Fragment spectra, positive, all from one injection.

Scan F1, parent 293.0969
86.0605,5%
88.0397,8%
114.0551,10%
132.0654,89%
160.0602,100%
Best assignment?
[M+H]+ of EDTA (C10H16N2O8); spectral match. C(=O)(O)CN(CCN(CC(=O)O)CC(=O)O)CC(=O)O. tR 8.7 min. CE 35.
Peak formulas, by exact mass: 86.0605: C4H8NO+; 88.0397: C3H6NO2+; 114.0551: C5H8NO2+; 132.0654: C5H10NO3+; 160.0602: C6H10NO4+

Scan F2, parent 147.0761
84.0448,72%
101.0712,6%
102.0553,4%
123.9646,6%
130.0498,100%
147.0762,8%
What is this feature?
[M+H]+, C5H10N2O3, C(CC(N)C(=O)O)C(=N)O, Glutamine [level 2]. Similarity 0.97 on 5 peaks. tR 8.7 min. CE 35.
Peak formulas, by exact mass: 84.0448: C4H6NO+; 101.0712: C4H9N2O+; 102.0553: C4H8NO2+; 130.0498: C5H8NO3+; 147.0762: precursor

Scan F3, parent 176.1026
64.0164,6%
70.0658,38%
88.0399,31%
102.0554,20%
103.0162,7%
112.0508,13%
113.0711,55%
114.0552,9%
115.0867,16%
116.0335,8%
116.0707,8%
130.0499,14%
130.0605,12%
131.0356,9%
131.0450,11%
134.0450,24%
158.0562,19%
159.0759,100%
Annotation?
C6H13N3O3, [M+H]+: Citrulline or an isomer (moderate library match). NC(=O)NCCCC(N)C(=O)O. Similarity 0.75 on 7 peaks. tR 8.8 min. CE 35.
Peak formulas, by exact mass: 70.0658: C4H8N+; 113.0711: C5H9N2O+; 114.0552: C5H8NO2+; 115.0867: C5H11N2O+; 116.0707: C5H10NO2+; 130.0605: C4H8N3O2+; 159.0759: C6H11N2O3+

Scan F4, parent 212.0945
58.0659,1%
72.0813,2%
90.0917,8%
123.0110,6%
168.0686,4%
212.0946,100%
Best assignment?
Composition C7H18NO4S+; not identified further. Class: Organic sulfonic acids and derivatives. tR 8.8 min. CE 35.
Peak formulas, by exact mass: 58.0659: C3H8N+; 72.0813: C4H10N+; 90.0917: C4H12NO+; 123.0110: C3H7O3S+; 168.0686: C5H14NO3S+; 212.0946: precursor

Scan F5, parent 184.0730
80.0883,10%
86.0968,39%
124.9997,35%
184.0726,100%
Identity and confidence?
Composition C5H15NO4P+; not identified further. tR 8.9 min. CE 35.
Peak formulas, by exact mass: 86.0968: C5H12N+; 124.9997: C2H6O4P+; 184.0726: precursor

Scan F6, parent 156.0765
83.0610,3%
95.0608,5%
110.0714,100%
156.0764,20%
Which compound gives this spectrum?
histidine, NC(Cc1c[nH]cn1)C(=O)O; C6H9N3O2, [M+H]+. No standard was run. tR 8.9 min. CE 35.
Peak formulas, by exact mass: 95.0608: C5H7N2+; 110.0714: C5H8N3+ histidine immonium; 156.0764: precursor
Possible structures for C6H9N3O2 [M+H]+ (probability): histidine, NC(Cc1c[nH]cn1)C(=O)O, p=0.90; something else, p=0.10

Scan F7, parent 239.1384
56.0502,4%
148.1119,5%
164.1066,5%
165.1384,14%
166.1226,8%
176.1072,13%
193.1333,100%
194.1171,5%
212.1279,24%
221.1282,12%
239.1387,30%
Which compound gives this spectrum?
Composition C12H19N2O3+; not identified further. tR 8.9 min. CE 35.
Peak formulas, by exact mass: 148.1119: C10H14N+; 164.1066: C10H14NO+; 165.1384: C10H17N2+; 166.1226: C10H16NO+; 176.1072: C11H14NO+; 193.1333: C11H17N2O+; 194.1171: C11H16NO2+; 212.1279: C11H18NO3+; 221.1282: C12H17N2O2+; 239.1387: precursor
Possible structures for C12H18N2O3 [M+H]+ (probability): O=C(O)C1C2CNCC(C2)C2CCCC(=O)N21, p=0.04; 2-amino-6-(2-formyl-5-methylpyrrol-1-yl)hexanoic acid, Cc1ccc(C=O)n1CCCCC(N)C(=O)O (in silico), p=0.04; O=C(O)C1CC2(CN1)CC1(CCCC1)NC2=O, p=0.03; something else, p=0.89

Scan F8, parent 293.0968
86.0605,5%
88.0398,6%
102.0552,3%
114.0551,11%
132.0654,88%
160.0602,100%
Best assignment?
Neutral formula C10H16N2O8 ([M+H]+); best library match EDTA, SMILES O=C(O)CN(CCN(CC(=O)O)CC(=O)O)CC(=O)O. Stereochemistry is not determined. tR 9.0 min. CE 35.
Peak formulas, by exact mass: 86.0605: C4H8NO+; 88.0398: C3H6NO2+; 102.0552: C4H8NO2+; 114.0551: C5H8NO2+; 132.0654: C5H10NO3+; 160.0602: C6H10NO4+

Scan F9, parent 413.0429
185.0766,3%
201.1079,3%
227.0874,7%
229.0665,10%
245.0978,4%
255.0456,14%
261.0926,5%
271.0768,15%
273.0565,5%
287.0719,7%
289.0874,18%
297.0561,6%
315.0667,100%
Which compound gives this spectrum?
No annotation. tR 9.1 min. CE 35.

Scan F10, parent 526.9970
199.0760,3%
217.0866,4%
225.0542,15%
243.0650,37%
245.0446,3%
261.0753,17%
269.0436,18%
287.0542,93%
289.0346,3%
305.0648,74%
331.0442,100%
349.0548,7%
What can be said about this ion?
Not annotated. tR 9.1 min. CE 35.

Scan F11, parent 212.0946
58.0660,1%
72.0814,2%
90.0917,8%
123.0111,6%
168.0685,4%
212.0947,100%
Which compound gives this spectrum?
Composition C7H18NO4S+; not identified further. tR 9.2 min. CE 35.
Peak formulas, by exact mass: 58.0660: C3H8N+; 72.0814: C4H10N+; 90.0917: C4H12NO+; 123.0111: C3H7O3S+; 168.0685: C5H14NO3S+; 212.0947: precursor
Possible structures for C7H17NO4S [M+H]+ (probability): C[N+](C)(CCO)CCCS(=O)(=O)[O-], p=0.30; something else, p=0.70

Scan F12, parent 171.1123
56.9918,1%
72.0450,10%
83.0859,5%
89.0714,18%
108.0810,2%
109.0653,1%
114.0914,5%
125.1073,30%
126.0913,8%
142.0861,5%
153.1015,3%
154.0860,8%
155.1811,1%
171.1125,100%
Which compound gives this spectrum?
Composition C8H15N2O2+; not identified further. tR 9.2 min. CE 35.
Peak formulas, by exact mass: 72.0450: C3H6NO+; 83.0859: C6H11+; 89.0714: C3H9N2O+; 108.0810: C7H10N+; 109.0653: C7H9O+; 114.0914: C6H12NO+; 125.1073: C7H13N2+; 126.0913: C7H12NO+; 142.0861: C7H12NO2+; 153.1015: C8H13N2O+; 154.0860: C8H12NO2+; 171.1125: precursor

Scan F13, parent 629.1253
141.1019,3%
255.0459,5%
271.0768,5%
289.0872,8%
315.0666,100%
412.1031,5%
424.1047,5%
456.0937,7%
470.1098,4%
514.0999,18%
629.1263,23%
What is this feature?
Unassigned. tR 9.3 min. CE 35.

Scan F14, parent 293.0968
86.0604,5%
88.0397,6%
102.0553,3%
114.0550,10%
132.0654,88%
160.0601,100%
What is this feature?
Neutral formula C10H16N2O8 ([M+H]+); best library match EDTA, SMILES O=C(O)CN(CCN(CC(=O)O)CC(=O)O)CC(=O)O. A positional isomer or stereoisomer could give the same spectrum. tR 9.4 min. CE 35.
Peak formulas, by exact mass: 86.0604: C4H8NO+; 88.0397: C3H6NO2+; 102.0553: C4H8NO2+; 114.0550: C5H8NO2+; 132.0654: C5H10NO3+; 160.0601: C6H10NO4+

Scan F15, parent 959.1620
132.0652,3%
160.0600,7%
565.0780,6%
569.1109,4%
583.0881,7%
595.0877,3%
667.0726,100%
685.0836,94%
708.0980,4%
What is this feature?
No confident match or formula. tR 9.5 min. CE 35.

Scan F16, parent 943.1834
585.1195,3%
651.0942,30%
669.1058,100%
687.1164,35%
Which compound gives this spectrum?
Not annotated. tR 9.5 min. CE 35.

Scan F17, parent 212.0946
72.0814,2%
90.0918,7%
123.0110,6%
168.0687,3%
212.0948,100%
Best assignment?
Composition C7H18NO4S+; not identified further. tR 9.5 min. CE 35.
Peak formulas, by exact mass: 72.0814: C4H10N+; 90.0918: C4H12NO+; 123.0110: C3H7O3S+; 168.0687: C5H14NO3S+; 212.0948: precursor
Possible structures for C7H17NO4S [M+H]+ (probability): C[N+](C)(CCO)CCCS(=O)(=O)[O-], p=0.30; something else, p=0.70

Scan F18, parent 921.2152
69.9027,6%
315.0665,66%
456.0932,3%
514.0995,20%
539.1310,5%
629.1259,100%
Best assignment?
Not annotated. tR 9.6 min. CE 35.

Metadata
Sample origin: Mus musculus
MS platform: Thermo Q Exactive Orbitrap
Run details: time: embryonic day 12; health: diabetic pregnancy (hyperglycemic); material: maternal serum; treatment: 13C-glucose infusion of dam for 3 hours; genotype: Akita diabetic dam
Data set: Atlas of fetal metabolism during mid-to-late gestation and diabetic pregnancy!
